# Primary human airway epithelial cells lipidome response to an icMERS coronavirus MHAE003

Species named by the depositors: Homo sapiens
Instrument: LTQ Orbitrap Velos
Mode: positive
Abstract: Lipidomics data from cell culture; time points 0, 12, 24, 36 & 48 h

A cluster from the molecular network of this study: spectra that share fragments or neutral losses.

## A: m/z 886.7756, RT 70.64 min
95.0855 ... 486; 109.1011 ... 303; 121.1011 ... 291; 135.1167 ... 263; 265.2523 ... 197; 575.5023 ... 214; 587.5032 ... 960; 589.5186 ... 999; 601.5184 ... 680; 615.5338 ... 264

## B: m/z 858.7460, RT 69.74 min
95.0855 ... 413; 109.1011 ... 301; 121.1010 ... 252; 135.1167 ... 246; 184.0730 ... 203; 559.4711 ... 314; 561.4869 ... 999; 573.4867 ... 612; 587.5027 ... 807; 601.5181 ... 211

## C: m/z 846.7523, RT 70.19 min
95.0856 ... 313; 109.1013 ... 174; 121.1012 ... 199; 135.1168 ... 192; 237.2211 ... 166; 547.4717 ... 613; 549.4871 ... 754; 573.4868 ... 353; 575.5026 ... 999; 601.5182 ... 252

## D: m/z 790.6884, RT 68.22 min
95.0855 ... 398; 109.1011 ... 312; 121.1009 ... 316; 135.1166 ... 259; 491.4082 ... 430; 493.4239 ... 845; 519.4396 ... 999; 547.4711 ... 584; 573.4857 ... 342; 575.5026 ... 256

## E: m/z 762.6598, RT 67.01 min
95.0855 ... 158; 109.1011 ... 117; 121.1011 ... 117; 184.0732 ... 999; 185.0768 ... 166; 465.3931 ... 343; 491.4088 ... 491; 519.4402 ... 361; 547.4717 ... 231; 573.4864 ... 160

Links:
B - C: 11.9938 (+C)
B - D: 68.0577 (+C5H8)
A - B: 28.0295 (+C2H4)
D - E: 28.0286 (+C2H4)

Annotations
C: Level 3: TG 50:3 | C53H96O6 | [M+NH4]+. Sum composition; the individual chains are not resolved.
B: Tentative: TG 51:4 (C54H96O6, [M+NH4]+).
D: Fragment formulas: 573.4857 C37H65O4+, 547.4711 C35H63O4+, 519.4396 C33H59O4+, 493.4239 C31H57O4+, 491.4082 C31H55O4+, 95.0855 C7H11+. Level 3: TG 46:3 | C49H88O6 | [M+NH4]+. Sum composition; the individual chains are not resolved.
A: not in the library; C56H100O6 as [M+NH4]+, related to B by +C2H4. Suggests C2H4 more (chain two carbons longer, or two methyls).
E: [M+NH4]+ of TG 44:3, C47H84O6 (rule-based lipid annotation).
